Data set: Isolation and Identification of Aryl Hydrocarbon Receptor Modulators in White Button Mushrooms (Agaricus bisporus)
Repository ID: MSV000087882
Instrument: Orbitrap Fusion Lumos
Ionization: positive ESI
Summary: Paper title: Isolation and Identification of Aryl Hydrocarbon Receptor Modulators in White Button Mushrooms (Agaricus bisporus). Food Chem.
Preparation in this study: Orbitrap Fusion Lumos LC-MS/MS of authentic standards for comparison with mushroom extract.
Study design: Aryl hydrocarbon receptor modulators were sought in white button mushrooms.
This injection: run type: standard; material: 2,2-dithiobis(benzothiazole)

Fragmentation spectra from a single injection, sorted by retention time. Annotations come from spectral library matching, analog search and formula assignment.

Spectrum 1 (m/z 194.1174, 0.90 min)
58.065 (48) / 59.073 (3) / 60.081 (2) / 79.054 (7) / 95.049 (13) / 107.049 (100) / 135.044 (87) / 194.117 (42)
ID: Composition C11H16NO2+; not identified further.
Possible structures for C11H16NO2 [M]+ (probability): 0.25 (4-carboxyphenyl)methyl-trimethylazanium, C[N+](C)(C)Cc1ccc(C(=O)O)cc1 | 0.05 C[N+](C)(C)CC(=O)c1ccc(O)cc1 (in silico) | 0.70 something else
Annotated peaks: 58.065 C3H8N+ | 79.054 C6H7+ | 95.049 C6H7O+ (loss of C5H9NO) | 107.049 C7H7O+ (loss of C4H9NO) | 135.044 C8H7O2+ (loss of C3H9N) | 194.117 C11H16NO2+ precursor

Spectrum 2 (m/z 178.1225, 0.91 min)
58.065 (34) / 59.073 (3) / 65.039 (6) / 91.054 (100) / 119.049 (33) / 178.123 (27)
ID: Likely formula C11H15NO ([M+H]+, ion C11H16NO+).
Annotated peaks: 58.065 C3H8N+ | 65.039 C5H5+ | 91.054 C7H7+ (loss of C4H9NO) | 119.049 C8H7O+ (loss of C3H9N) | 178.123 C11H16NO+ precursor

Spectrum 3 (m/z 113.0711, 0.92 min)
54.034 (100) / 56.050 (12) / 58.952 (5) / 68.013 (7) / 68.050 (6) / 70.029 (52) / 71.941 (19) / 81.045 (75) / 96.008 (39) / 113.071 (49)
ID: Likely formula C5H8N2O ([M+H]+, ion C5H9N2O+).
Annotated peaks: 54.034 C3H4N+ (loss of C2H5NO) | 56.050 C3H6N+ (loss of C2H3NO) | 68.013 C3H2NO+ (loss of C2H7N) | 68.050 C4H6N+ (loss of CH3NO) | 70.029 C3H4NO+ (loss of C2H5N) | 81.045 C4H5N2+ (loss of CH4O) | 113.071 C5H9N2O+ precursor

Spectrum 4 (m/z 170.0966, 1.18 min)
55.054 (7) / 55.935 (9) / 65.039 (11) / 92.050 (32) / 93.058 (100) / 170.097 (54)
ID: Composition C12H12N+; not identified further. Class: Benzene and substituted derivatives.
Annotated peaks: 55.054 C4H7+ | 65.039 C5H5+ | 92.050 C6H6N+ (loss of C6H6) | 93.058 C6H7N+• | 170.097 C12H12N+ precursor

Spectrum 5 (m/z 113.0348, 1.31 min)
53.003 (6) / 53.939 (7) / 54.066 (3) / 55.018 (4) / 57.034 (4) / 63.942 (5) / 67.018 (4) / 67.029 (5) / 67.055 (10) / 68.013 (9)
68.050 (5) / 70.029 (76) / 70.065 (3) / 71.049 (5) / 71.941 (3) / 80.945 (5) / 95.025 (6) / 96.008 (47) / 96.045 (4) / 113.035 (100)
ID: [M+H]+ of C4H4N2O2. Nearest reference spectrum Uracil, O=c1cc[nH]c(=O)[nH]1; the fit is partial, so an isomer is as likely.
Annotated peaks: 53.003 C3HO+ (loss of CH4N2O) | 68.013 C3H2NO+ (loss of CH3NO) | 70.029 C3H4NO+ (loss of HNCO) | 95.025 C4H3N2O+ (loss of H2O) | 96.008 C4H2NO2+ (loss of NH3) | 113.035 C4H5N2O2+ precursor

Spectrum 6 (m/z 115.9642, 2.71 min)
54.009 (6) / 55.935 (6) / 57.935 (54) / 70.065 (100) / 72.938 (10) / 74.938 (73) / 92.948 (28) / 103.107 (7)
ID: Unknown.

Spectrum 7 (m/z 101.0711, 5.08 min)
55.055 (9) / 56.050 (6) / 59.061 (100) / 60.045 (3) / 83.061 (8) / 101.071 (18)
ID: Likely formula C4H8N2O ([M+H]+, ion C4H9N2O+).
Annotated peaks: 56.050 C3H6N+ (loss of CH3NO) | 59.061 C2H7N2+ (loss of C2H2O) | 83.061 C4H7N2+ (loss of H2O) | 101.071 C4H9N2O+ precursor

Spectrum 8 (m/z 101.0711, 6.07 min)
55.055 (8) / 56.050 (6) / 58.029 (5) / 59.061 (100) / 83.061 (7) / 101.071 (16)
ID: Likely formula C4H8N2O ([M+H]+, ion C4H9N2O+).
Annotated peaks: 56.050 C3H6N+ (loss of CH3NO) | 58.029 C2H4NO+ (loss of C2H5N) | 59.061 C2H7N2+ (loss of C2H2O) | 83.061 C4H7N2+ (loss of H2O) | 101.071 C4H9N2O+ precursor

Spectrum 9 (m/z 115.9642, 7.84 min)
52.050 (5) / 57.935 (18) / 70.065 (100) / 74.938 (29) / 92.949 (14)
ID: No annotation.

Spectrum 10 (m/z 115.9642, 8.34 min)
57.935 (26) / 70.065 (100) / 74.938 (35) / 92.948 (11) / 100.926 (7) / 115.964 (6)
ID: Unknown.

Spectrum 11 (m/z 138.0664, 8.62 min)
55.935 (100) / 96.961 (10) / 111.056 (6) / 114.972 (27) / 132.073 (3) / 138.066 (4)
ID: Unknown.

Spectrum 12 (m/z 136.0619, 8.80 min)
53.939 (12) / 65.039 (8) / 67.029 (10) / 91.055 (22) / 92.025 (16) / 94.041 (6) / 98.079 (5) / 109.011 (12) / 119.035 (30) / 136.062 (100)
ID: Composition C5H6N5+; not identified further. Class: Imidazopyrimidines.
Annotated peaks: 67.029 C3H3N2+ (loss of C2H3N3) | 92.025 C4H2N3+ (loss of CH4N2) | 94.041 C4H4N3+ (loss of CH2N2) | 119.035 C5H3N4+ (loss of NH3) | 136.062 C5H6N5+ precursor

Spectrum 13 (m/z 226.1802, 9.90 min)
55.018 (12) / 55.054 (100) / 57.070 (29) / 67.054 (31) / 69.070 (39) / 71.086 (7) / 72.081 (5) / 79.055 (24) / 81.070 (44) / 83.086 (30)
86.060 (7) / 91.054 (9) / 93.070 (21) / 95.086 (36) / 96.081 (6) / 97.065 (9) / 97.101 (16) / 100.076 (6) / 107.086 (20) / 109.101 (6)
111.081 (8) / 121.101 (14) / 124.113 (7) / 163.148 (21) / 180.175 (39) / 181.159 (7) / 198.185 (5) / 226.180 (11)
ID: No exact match. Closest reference: FA 13:1;O2 ([M+H-H2O]+ 227.1642), shifted by -0.9840 (+HN -O). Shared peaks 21, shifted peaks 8. Ion formula C13H24NO2+. Suggests O replaced by NH (such as acid to amide). The scaffold is a hypothesis.
Annotated peaks: 55.018 C3H3O+ | 55.054 C4H7+ | 57.070 C4H9+ | 67.054 C5H7+ | 69.070 C5H9+ | 71.086 C5H11+ | 72.081 C4H10N+ | 79.055 C6H7+ | 81.070 C6H9+ | 83.086 C6H11+ | 93.070 C7H9+ | 95.086 C7H11+ | 96.081 C6H10N+ | 97.065 C6H9O+ | 97.101 C7H13+ | 100.076 C5H10NO+ | 107.086 C8H11+ | 109.101 C8H13+ | 111.081 C7H11O+ | 121.101 C9H13+ | 124.113 C8H14N+ | 163.148 C12H19+ (loss of CH5NO2) | 180.175 C12H22N+ (loss of CH2O2) | 181.159 C12H21O+ (loss of CH3NO) | 226.180 C13H24NO2+ precursor

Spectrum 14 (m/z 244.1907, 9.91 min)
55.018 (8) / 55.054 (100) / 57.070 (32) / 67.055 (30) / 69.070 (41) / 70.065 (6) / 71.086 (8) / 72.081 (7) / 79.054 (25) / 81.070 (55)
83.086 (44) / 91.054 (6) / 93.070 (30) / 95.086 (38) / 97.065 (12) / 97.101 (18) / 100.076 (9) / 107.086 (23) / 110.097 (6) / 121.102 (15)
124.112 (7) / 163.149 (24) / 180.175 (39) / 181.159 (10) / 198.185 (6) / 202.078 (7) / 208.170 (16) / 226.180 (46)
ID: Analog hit: Brassylic acid | O=C(O)CCCCCCCCCCCC(=O)O | [M+H]+ | delta -0.9840 | +HN -O. (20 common, 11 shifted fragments) So [M+H]+ of C13H25NO3. Most simply O replaced by NH (such as acid to amide), position undetermined. The formula is firmer than the structure.
Annotated peaks: 55.018 C3H3O+ | 55.054 C4H7+ | 57.070 C4H9+ | 67.055 C5H7+ | 69.070 C5H9+ | 70.065 C4H8N+ | 71.086 C5H11+ | 72.081 C4H10N+ | 79.054 C6H7+ | 81.070 C6H9+ | 83.086 C6H11+ | 91.054 C7H7+ | 93.070 C7H9+ | 95.086 C7H11+ | 97.065 C6H9O+ | 97.101 C7H13+ | 100.076 C5H10NO+ | 107.086 C8H11+ | 110.097 C7H12N+ | 121.102 C9H13+ | 124.112 C8H14N+ | 163.149 C12H19+ (loss of CH7NO3) | 180.175 C12H22N+ (loss of CH2O2 + H2O) | 181.159 C12H21O+ (loss of CH5NO2) | 208.170 C13H22NO+ (loss of 2 H2O) | 226.180 C13H24NO2+ (loss of H2O)

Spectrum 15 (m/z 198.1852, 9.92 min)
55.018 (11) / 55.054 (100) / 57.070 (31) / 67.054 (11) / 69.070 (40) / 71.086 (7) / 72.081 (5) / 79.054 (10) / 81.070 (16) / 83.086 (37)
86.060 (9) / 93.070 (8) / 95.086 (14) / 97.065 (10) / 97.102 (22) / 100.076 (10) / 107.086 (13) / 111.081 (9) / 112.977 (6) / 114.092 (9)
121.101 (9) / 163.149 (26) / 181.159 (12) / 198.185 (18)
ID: Composition C12H24NO+; not identified further.
Annotated peaks: 55.018 C3H3O+ | 55.054 C4H7+ | 57.070 C4H9+ | 67.054 C5H7+ | 69.070 C5H9+ | 71.086 C5H11+ | 72.081 C4H10N+ | 79.054 C6H7+ | 81.070 C6H9+ | 83.086 C6H11+ | 86.060 C4H8NO+ | 93.070 C7H9+ | 95.086 C7H11+ | 97.065 C6H9O+ | 97.102 C7H13+ | 100.076 C5H10NO+ (loss of C7H14) | 107.086 C8H11+ (loss of C4H13NO) | 111.081 C7H11O+ (loss of C5H13N) | 114.092 C6H12NO+ (loss of C6H12) | 121.101 C9H13+ (loss of C3H11NO) | 163.149 C12H19+ (loss of H2O + NH3) | 181.159 C12H21O+ (loss of NH3) | 198.185 C12H24NO+ precursor

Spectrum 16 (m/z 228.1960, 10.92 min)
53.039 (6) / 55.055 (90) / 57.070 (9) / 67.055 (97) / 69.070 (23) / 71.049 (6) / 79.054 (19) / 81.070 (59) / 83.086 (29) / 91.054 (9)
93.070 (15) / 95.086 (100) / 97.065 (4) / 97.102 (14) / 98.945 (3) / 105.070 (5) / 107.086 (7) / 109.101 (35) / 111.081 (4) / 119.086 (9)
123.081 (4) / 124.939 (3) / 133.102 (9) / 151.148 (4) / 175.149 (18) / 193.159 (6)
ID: Composition C13H26NO2+; not identified further.
Annotated peaks: 53.039 C4H5+ | 55.055 C4H7+ | 57.070 C4H9+ | 67.055 C5H7+ | 69.070 C5H9+ | 71.049 C4H7O+ | 79.054 C6H7+ | 81.070 C6H9+ | 83.086 C6H11+ | 91.054 C7H7+ | 93.070 C7H9+ | 95.086 C7H11+ | 97.065 C6H9O+ | 97.102 C7H13+ | 105.070 C8H9+ | 107.086 C8H11+ | 109.101 C8H13+ | 119.086 C9H11+ | 133.102 C10H13+ (loss of C3H13NO2) | 151.148 C11H19+ (loss of C2H7NO2) | 175.149 C13H19+ (loss of 2 H2O + NH3) | 193.159 C13H21O+ (loss of H2O + NH3)

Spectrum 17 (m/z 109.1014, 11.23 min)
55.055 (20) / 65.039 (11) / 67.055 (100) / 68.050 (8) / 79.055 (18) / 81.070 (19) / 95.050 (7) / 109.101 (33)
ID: Composition C8H13+; not identified further. May be an in-source fragment.
Annotated peaks: 55.055 C4H7+ (loss of C4H6) | 65.039 C5H5+ (loss of C3H8) | 67.055 C5H7+ (loss of C3H6) | 79.055 C6H7+ (loss of C2H6) | 81.070 C6H9+ (loss of C2H4) | 109.101 C8H13+ precursor

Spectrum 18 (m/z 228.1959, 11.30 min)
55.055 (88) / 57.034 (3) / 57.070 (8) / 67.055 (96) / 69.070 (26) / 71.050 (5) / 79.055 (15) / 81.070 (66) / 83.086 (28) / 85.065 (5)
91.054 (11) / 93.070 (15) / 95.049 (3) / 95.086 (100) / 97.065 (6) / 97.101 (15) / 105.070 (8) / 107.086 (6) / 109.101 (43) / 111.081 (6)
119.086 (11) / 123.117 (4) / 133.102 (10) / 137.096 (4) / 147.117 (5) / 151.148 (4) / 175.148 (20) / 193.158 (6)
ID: Composition C13H26NO2+; not identified further.
Annotated peaks: 55.055 C4H7+ | 57.070 C4H9+ | 67.055 C5H7+ | 69.070 C5H9+ | 71.050 C4H7O+ | 79.055 C6H7+ | 81.070 C6H9+ | 83.086 C6H11+ | 85.065 C5H9O+ | 91.054 C7H7+ | 93.070 C7H9+ | 95.086 C7H11+ | 97.065 C6H9O+ | 97.101 C7H13+ | 105.070 C8H9+ | 107.086 C8H11+ | 109.101 C8H13+ | 111.081 C7H11O+ | 119.086 C9H11+ | 123.117 C9H15+ | 133.102 C10H13+ (loss of C3H13NO2) | 147.117 C11H15+ (loss of C2H11NO2) | 175.148 C13H19+ (loss of 2 H2O + NH3) | 193.158 C13H21O+ (loss of H2O + NH3)

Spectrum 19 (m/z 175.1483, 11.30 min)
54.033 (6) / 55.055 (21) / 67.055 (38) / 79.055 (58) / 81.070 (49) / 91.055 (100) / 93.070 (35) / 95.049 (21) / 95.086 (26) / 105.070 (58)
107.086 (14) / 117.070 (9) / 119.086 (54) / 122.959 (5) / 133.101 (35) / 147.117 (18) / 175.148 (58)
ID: Composition C13H19+; not identified further. May be an in-source fragment. Possibly an in-source product of 18.
Annotated peaks: 55.055 C4H7+ | 67.055 C5H7+ | 79.055 C6H7+ (loss of C7H12) | 81.070 C6H9+ (loss of C7H10) | 91.055 C7H7+ (loss of C6H12) | 93.070 C7H9+ (loss of C6H10) | 95.086 C7H11+ (loss of C6H8) | 105.070 C8H9+ (loss of C5H10) | 107.086 C8H11+ (loss of C5H8) | 117.070 C9H9+ (loss of C4H10) | 119.086 C9H11+ (loss of C4H8) | 133.101 C10H13+ (loss of C3H6) | 147.117 C11H15+ (loss of C2H4) | 175.148 C13H19+ precursor

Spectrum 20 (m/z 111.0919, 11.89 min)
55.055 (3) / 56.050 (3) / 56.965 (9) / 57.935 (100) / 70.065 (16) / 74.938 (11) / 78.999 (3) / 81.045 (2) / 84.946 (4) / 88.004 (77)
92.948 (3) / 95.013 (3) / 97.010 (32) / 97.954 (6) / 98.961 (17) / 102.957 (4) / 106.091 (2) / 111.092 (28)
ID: Unknown.

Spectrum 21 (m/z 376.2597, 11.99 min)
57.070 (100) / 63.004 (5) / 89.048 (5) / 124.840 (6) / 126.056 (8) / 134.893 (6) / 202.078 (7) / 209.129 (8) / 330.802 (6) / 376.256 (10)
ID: Likely formula C21H33N3O3 ([M+H]+, ion C21H34N3O3+).
Possible structures for C21H33N3O3 [M+H]+ (probability): 0.37 CC(C)(C)C(=O)Nc1cc(NC(=O)C(C)(C)C)cc(NC(=O)C(C)(C)C)c1 | 0.07 CC(C)CC(=O)Nc1cc(NC(=O)C(C)(C)C)cc(NC(=O)C(C)(C)C)c1 | 0.03 CC(C)(C)C(=O)Nc1cccc(NC(=O)C(C)(C)C)c1NC(=O)C(C)(C)C | 0.03 CC(C)(C)C(=O)Nc1ccc(NC(=O)C(C)(C)C)c(NC(=O)C(C)(C)C)c1 | 0.50 something else
Annotated peaks: 57.070 C4H9+ | 126.056 C6H8NO2+ | 209.129 C11H17N2O2+ | 376.256 C21H34N3O3+ precursor

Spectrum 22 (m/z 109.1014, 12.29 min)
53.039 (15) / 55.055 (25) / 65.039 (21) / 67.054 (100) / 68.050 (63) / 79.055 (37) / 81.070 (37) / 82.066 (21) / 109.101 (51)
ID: Composition C8H13+; not identified further.
Annotated peaks: 53.039 C4H5+ (loss of C4H8) | 55.055 C4H7+ (loss of C4H6) | 65.039 C5H5+ (loss of C3H8) | 67.054 C5H7+ (loss of C3H6) | 79.055 C6H7+ (loss of C2H6) | 81.070 C6H9+ (loss of C2H4) | 109.101 C8H13+ precursor
